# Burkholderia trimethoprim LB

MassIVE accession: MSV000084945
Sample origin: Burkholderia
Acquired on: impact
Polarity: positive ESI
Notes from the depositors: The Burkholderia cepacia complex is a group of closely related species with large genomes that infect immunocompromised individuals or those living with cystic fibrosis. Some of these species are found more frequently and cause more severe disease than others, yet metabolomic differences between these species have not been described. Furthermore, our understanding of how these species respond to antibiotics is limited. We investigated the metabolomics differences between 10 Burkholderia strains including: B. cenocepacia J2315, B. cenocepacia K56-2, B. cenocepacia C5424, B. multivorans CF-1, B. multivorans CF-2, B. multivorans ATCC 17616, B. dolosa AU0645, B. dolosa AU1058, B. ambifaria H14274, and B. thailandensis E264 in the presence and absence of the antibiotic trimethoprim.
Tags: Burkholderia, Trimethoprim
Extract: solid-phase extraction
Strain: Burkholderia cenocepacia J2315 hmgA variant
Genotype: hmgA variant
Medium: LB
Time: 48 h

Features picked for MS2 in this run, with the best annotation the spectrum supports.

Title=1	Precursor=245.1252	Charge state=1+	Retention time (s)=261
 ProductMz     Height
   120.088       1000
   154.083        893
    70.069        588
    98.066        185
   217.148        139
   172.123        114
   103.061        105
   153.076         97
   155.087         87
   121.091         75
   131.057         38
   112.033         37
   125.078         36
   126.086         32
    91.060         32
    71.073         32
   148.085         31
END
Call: The ion is C9H17N4O4+. Possibly formed in the source.

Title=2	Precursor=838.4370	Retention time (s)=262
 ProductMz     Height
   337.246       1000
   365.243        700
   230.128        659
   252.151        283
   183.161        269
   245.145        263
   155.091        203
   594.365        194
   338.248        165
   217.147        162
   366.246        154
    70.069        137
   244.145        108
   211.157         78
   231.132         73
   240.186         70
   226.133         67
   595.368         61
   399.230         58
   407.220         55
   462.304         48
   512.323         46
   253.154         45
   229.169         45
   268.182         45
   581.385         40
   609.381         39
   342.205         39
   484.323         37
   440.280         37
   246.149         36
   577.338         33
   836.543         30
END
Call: Unassigned.

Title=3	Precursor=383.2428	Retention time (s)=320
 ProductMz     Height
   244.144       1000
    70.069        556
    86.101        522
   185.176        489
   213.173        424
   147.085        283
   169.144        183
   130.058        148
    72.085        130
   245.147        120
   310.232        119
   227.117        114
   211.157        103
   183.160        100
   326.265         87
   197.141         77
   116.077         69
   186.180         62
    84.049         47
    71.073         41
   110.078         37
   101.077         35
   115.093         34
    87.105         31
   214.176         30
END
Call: Unknown.

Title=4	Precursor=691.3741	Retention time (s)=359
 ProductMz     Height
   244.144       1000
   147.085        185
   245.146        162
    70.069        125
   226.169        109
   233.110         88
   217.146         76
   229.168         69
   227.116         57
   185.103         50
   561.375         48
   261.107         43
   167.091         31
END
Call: Not annotated.

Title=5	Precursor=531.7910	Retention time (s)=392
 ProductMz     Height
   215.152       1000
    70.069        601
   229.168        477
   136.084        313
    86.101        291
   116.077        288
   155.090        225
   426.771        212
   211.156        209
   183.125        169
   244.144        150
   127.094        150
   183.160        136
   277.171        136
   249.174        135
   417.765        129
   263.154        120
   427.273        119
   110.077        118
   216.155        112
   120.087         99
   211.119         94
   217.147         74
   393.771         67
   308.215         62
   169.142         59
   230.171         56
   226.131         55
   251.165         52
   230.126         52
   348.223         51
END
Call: No annotation.

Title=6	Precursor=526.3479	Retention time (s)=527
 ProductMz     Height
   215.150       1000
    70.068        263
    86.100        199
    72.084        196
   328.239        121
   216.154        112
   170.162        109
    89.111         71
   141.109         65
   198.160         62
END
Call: No annotation.

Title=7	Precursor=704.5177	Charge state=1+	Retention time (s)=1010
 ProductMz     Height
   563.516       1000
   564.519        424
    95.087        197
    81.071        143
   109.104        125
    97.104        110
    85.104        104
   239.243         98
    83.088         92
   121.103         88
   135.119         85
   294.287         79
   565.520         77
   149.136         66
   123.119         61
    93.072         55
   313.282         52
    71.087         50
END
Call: The ion is C38H75NO8P+. Class: Glycerophospholipids.

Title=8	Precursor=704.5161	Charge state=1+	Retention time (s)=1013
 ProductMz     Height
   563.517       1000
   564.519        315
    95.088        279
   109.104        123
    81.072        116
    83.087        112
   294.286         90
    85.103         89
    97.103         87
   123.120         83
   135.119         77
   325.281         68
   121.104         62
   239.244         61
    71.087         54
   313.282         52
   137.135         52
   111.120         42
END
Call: The ion is C38H75NO8P+. Class: Glycerophospholipids.

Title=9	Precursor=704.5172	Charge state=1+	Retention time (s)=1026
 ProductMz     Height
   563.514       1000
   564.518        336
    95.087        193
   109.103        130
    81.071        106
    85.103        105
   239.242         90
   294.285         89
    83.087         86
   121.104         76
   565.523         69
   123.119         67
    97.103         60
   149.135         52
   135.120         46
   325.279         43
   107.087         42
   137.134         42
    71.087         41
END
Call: The ion is C38H75NO8P+. Class: Glycerophospholipids.

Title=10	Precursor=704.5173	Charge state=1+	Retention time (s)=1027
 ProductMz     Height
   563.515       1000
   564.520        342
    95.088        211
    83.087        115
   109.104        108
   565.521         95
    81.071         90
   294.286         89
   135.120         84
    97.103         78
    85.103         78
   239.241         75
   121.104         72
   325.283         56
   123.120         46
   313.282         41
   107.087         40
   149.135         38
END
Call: The ion is C38H75NO8P+.

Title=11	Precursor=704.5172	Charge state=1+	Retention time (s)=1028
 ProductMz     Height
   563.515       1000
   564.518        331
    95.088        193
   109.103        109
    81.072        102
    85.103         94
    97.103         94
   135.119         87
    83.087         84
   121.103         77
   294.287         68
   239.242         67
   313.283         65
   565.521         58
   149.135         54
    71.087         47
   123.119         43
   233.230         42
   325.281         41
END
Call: The ion is C38H75NO8P+. Class: Glycerophospholipids.

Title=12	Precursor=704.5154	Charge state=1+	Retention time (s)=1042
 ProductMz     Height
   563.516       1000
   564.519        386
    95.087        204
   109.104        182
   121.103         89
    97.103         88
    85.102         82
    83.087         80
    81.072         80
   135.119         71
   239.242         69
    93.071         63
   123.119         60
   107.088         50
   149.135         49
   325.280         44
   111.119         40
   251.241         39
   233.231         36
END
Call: The ion is C38H75NO8P+.
